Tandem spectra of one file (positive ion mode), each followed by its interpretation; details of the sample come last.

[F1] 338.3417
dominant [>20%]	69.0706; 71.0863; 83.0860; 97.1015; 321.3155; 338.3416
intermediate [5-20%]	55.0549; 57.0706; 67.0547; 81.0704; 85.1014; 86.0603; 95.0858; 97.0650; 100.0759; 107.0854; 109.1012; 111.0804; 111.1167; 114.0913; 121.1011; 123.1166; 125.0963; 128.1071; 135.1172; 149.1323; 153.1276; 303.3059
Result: Lipid FA 22:1 amide (C22H43NO, [M+H]+), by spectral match. (fatty acid amide). Retention 6.8 min.
Assigned peaks: 55.0549: C4H7+; 57.0706: C4H9+; 67.0547: C5H7+; 69.0706: C5H9+; 71.0863: C5H11+; 81.0704: C6H9+; 83.0860: C6H11+; 85.1014: C6H13+; 86.0603: C4H8NO+; 95.0858: C7H11+; 97.0650: C6H9O+; 97.1015: C7H13+; 100.0759: C5H10NO+; 107.0854: C8H11+; 109.1012: C8H13+; 111.0804: C7H11O+; 111.1167: C8H15+; 114.0913: C6H12NO+; 121.1011: C9H13+; 123.1166: C9H15+; 125.0963: C8H13O+; 128.1071: C7H14NO+; 135.1172: C10H15+; 149.1323: C11H17+; 303.3059: C22H39+; 321.3155: C22H41O+; 338.3416: C22H44NO+ (precursor)

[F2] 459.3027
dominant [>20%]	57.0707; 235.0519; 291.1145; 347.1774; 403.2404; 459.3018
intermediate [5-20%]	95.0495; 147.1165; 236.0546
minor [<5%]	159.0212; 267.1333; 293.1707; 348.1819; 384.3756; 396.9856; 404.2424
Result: The ion is C28H44O3P+. Likely class: Benzene and substituted derivatives. (p = 0.98). Retention 6.9 min.
Assigned peaks: 57.0707: C4H9+; 147.1165: C11H15+; 235.0519: C12H12O3P+; 291.1145: C16H20O3P+; 347.1774: C20H28O3P+; 403.2404: C24H36O3P+; 459.3018: C28H44O3P+ (precursor)

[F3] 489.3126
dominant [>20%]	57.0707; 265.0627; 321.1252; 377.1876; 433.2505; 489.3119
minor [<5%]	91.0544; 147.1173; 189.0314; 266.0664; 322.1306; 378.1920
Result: C29H46O4P+; most likely C29H45O4P as [M+H]+. No structure assigned. Likely class: Organic phosphoric acids and derivatives. (p = 0.96). Retention 6.9 min.
Assigned peaks: 57.0707: C4H9+; 147.1173: C11H15+; 321.1252: C17H22O4P+; 377.1876: C21H30O4P+; 433.2505: C25H38O4P+; 489.3119: C29H46O4P+ (precursor)
Structure candidates for C29H45O4P [M+H]+, most likely first: bis(2,4-ditert-butylphenyl) methyl phosphate, COP(=O)(Oc1ccc(C(C)(C)C)cc1C(C)(C)C)Oc1ccc(C(C)(C)C)cc1C(C)(C)C: 30%; Cc1cc(C(C)(C)C)c(OP(=O)(O)Oc2ccc(C(C)(C)C)cc2C(C)(C)C)c(C(C)(C)C)c1 (in silico): 8%; other: 62%

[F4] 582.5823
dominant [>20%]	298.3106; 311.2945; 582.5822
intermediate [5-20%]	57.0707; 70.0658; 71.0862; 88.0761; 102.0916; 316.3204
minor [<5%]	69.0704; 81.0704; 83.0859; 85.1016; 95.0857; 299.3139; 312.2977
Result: The ion is C37H76NO3+. (p = 0.98). Retention 6.9 min.
Assigned peaks: 57.0707: C4H9+; 71.0862: C5H11+; 85.1016: C6H13+; 298.3106: C19H40NO+; 311.2945: C20H39O2+; 316.3204: C19H42NO2+; 582.5822: C37H76NO3+ (precursor)

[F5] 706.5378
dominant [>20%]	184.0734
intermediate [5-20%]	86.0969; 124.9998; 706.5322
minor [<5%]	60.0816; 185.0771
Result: Level 3: PC 30:0 | C38H76NO8P | [M+H]+. Retention 6.9 min.
Assigned peaks: 86.0969: C5H12N+; 124.9998: C2H6O4P+; 184.0734: C5H15NO4P+; 706.5322: C38H77NO8P+ (precursor)

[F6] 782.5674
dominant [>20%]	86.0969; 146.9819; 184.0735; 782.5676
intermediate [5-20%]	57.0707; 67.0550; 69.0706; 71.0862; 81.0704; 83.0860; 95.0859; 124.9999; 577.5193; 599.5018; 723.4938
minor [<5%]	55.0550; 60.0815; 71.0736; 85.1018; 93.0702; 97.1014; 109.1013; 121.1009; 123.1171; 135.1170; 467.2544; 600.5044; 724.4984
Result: Ion formula probably C42H82NNaO8P+. Likely class: Glycerophospholipids. (p = 0.64). Retention 7.0 min.
Assigned peaks: 57.0707: C4H9+; 67.0550: C5H7+; 69.0706: C5H9+; 71.0862: C5H11+; 81.0704: C6H9+; 83.0860: C6H11+; 85.1018: C6H13+; 86.0969: C5H12N+; 95.0859: C7H11+; 97.1014: C7H13+; 109.1013: C8H13+; 146.9819: C2H5NaO4P+; 723.4938: C39H73NaO8P+; 782.5676: C42H82NNaO8P+ (precursor)

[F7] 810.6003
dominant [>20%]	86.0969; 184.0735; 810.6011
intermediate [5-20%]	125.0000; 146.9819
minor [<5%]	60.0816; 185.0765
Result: C46H85NO8P+; most likely C46H84NO8P as [M+H]+. No structure assigned. Likely class: Glycerophospholipids. (p = 0.94). Retention 7.1 min.
Assigned peaks: 60.0816: C3H10N+; 86.0969: C5H12N+; 125.0000: C2H6O4P+; 184.0735: C5H15NO4P+; 810.6011: C46H85NO8P+ (precursor)

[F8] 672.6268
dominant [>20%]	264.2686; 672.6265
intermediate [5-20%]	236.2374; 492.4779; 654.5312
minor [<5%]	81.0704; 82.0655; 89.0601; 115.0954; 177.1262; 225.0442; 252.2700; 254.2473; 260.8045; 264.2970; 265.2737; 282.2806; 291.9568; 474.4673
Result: [M+Na]+ of Cer 42:1;O2, C42H83NO3. Another ion of the same compound would help confirm this. (p = 0.91). Retention 7.2 min.
Assigned peaks: 81.0704: C6H9+; 82.0655: C5H8N+; 236.2374: C16H30N+; 252.2700: C17H34N+; 282.2806: C18H36NO+; 672.6265: C42H83NNaO3+ (precursor)

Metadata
This injection: method: positive mode LC-MS, Q Exactive; run type: pooled QC
Study: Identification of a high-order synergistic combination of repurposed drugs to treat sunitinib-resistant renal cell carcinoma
